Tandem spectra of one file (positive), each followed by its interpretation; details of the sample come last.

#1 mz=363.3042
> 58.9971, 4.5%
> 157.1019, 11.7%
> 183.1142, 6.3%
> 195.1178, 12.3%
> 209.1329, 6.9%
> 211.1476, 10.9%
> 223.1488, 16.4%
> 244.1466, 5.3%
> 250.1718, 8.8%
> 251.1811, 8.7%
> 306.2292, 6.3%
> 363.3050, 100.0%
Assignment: Composition C27H39+; not identified further. Observed at 1168 s.
Fragment ions: 157.1019 = C12H13+ | 195.1178 = C15H15+ (C12H24 lost) | 209.1329 = C16H17+ (C11H22 lost) | 223.1488 = C17H19+ (C10H20 lost) | 250.1718 = C19H22+• | 363.3050 = precursor

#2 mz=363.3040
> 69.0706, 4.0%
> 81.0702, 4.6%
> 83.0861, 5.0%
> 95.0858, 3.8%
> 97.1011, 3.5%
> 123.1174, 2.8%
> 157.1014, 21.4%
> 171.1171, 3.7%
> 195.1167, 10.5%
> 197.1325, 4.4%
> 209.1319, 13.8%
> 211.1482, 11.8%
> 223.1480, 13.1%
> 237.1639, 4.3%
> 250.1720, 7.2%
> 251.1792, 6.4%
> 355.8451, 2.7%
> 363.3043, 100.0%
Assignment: Composition C27H39+; not identified further. Observed at 1111 s.
Fragment ions: 69.0706 = C5H9+ | 81.0702 = C6H9+ | 83.0861 = C6H11+ | 95.0858 = C7H11+ | 97.1011 = C7H13+ | 123.1174 = C9H15+ | 157.1014 = C12H13+ | 171.1171 = C13H15+ (C14H24 lost) | 195.1167 = C15H15+ (C12H24 lost) | 197.1325 = C15H17+ (C12H22 lost) | 211.1482 = C16H19+ (C11H20 lost) | 223.1480 = C17H19+ (C10H20 lost) | 237.1639 = C18H21+ (C9H18 lost) | 250.1720 = C19H22+• | 251.1792 = C19H23+ (C8H16 lost) | 363.3043 = precursor

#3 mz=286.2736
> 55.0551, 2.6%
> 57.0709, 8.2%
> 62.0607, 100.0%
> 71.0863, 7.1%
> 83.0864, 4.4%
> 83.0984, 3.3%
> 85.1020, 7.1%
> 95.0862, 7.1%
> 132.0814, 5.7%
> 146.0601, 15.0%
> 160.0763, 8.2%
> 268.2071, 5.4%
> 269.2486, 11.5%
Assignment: Level 3: NAE 15:0 | C17H35NO2 | [M+H]+. Observed at 1050 s.
Fragment ions: 57.0709 = C4H9+ | 62.0607 = C2H8NO+ | 71.0863 = C5H11+ | 83.0864 = C6H11+ | 85.1020 = C6H13+ | 95.0862 = C7H11+ (C10H25NO2 lost) | 269.2486 = C17H33O2+ (NH3 lost)

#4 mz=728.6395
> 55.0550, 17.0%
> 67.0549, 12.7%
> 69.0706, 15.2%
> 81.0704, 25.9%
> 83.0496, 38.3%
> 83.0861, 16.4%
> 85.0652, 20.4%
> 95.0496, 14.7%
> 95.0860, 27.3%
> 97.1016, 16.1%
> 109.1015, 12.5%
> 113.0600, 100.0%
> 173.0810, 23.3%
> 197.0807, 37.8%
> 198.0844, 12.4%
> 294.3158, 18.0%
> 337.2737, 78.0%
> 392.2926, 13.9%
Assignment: Best ion formula, uncertain: C43H86NO7+. Observed at 1473 s.
Fragment ions: 55.0550 = C4H7+ | 67.0549 = C5H7+ | 69.0706 = C5H9+ | 81.0704 = C6H9+ | 83.0496 = C5H7O+ | 83.0861 = C6H11+ | 85.0652 = C5H9O+ | 95.0496 = C6H7O+ | 95.0860 = C7H11+ | 97.1016 = C7H13+ | 109.1015 = C8H13+ | 113.0600 = C6H9O2+ | 173.0810 = C8H13O4+ | 197.0807 = C10H13O4+ | 294.3158 = C20H40N+ | 337.2737 = C21H37O3+ | 392.2926 = C24H40O4+•

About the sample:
Organism: Caenorhabditis elegans
MS platform: Q Exactive HF
This injection: material: spent medium (exo-metabolome); genotype: wild type (N2); method: MS2 acquisition: inc1
Project: Modular metabolite assembly in C. elegans depends on carboxylesterases and formation of lysosome-related organelles
Tags: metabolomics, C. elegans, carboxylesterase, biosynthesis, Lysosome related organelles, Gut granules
